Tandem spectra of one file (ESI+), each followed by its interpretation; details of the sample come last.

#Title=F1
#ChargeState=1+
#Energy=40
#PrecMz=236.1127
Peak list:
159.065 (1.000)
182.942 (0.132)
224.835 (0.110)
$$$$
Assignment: The ion is C9H18NO6+. Estimated probability 1.00. Retention 1222 s.
Possible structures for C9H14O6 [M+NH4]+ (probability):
- triacetin, CC(=O)OCC(COC(C)=O)OC(C)=O 0.39
- not listed 0.61
Annotated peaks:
- 159.065 C7H11O4+ (loss of C2H7NO2)

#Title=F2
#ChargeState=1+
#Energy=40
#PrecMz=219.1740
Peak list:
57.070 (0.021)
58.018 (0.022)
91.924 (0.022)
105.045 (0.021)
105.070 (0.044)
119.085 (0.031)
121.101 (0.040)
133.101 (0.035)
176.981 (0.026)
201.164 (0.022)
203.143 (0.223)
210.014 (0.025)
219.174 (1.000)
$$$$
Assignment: The ion is C15H23O+. Estimated probability 1.00. Retention 1222 s.
Annotated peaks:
- 57.070 C4H9+
- 105.070 C8H9+
- 119.085 C9H11+
- 121.101 C9H13+ (loss of C6H10O)
- 133.101 C10H13+ (loss of C5H10O)
- 201.164 C15H21+ (loss of H2O)
- 203.143 C14H19O+ (loss of CH4)
- 219.174 C15H23O+ (precursor)

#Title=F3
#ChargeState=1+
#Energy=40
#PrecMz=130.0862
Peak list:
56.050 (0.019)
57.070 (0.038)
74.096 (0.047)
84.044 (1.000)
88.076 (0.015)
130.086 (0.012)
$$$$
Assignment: C6H12NO2+; most likely C6H11NO2 as [M+H]+. No structure assigned. Estimated probability 0.90. Retention 1222 s.
Possible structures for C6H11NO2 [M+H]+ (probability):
- Pipecolic acid, O=C(O)C1CCCCN1 0.32
- not listed 0.68
Annotated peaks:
- 74.096 C4H12N+ (loss of C2O2)
- 84.044 C4H6NO+ (loss of C2H6O)
- 130.086 C6H12NO2+ (precursor)

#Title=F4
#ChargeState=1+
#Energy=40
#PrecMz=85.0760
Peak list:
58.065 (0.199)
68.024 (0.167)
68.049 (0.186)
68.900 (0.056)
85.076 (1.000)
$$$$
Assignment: C4H9N2+; most likely C4H8N2 as [M+H]+. No structure assigned. Estimated probability 0.96. Retention 1222 s.
Annotated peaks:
- 58.065 C3H8N+ (loss of HCN)
- 68.049 C4H6N+ (loss of NH3)
- 85.076 C4H9N2+ (precursor)

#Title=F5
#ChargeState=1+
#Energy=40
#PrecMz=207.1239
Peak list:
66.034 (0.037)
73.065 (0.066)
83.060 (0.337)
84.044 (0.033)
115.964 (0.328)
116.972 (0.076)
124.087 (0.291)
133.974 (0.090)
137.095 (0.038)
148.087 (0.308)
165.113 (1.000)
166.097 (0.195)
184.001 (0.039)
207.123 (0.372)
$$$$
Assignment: The ion is C10H15N4O+. Estimated probability 0.95. Retention 1222 s.
Annotated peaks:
- 73.065 C4H9O+
- 83.060 C4H7N2+
- 124.087 C6H10N3+ (loss of C4H5NO)
- 148.087 C8H10N3+ (loss of C2H5NO)
- 165.113 C8H13N4+ (loss of C2H2O)
- 166.097 C8H12N3O+ (loss of C2H3N)
- 207.123 C10H15N4O+ (precursor)

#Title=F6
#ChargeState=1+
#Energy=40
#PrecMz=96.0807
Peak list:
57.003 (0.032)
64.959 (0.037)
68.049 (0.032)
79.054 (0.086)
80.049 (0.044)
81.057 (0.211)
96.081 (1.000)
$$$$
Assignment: The ion is C6H10N+. Estimated probability 1.00. Retention 1222 s.
Annotated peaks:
- 68.049 C4H6N+ (loss of C2H4)
- 79.054 C6H7+ (loss of NH3)
- 80.049 C5H6N+ (loss of CH4)
- 96.081 C6H10N+ (precursor)

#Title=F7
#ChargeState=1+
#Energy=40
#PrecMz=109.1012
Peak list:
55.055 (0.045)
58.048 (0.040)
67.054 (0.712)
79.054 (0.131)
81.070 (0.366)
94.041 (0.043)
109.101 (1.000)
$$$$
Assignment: The ion is C8H13+. Estimated probability 1.00. Retention 1223 s.
Annotated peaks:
- 55.055 C4H7+ (loss of C4H6)
- 67.054 C5H7+ (loss of C3H6)
- 79.054 C6H7+ (loss of C2H6)
- 81.070 C6H9+ (loss of C2H4)
- 109.101 C8H13+ (precursor)

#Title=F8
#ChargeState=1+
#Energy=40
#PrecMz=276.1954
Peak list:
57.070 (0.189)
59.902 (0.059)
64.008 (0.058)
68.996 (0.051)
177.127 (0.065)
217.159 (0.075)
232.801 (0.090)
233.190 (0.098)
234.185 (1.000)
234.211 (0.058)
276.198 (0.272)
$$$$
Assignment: The ion is C17H26NO2+. Estimated probability 0.93. Retention 1223 s.
Possible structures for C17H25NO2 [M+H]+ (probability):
- CC(C)(C)c1cc(C2CC(=O)N2)cc(C(C)(C)C)c1O (in silico) 0.10
- 3-(3,5-ditert-butyl-2-hydroxyphenyl)prop-2-enamide, CC(C)(C)c1cc(C=CC(N)=O)c(O)c(C(C)(C)C)c1 0.03
- not listed 0.87
Annotated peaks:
- 57.070 C4H9+
- 68.996 C3HO2+
- 177.127 C12H17O+ (loss of C5H9NO)
- 217.159 C15H21O+ (loss of C2H5NO)
- 233.190 C16H25O+ (loss of HNCO)
- 234.185 C15H24NO+ (loss of C2H2O)
- 276.198 C17H26NO2+ (precursor)

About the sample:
Acquired on: Thermo Q Exactive HF-X Orbitrap
Run type: pooled QC
Method: data-dependent MS/MS, positive mode
Sample: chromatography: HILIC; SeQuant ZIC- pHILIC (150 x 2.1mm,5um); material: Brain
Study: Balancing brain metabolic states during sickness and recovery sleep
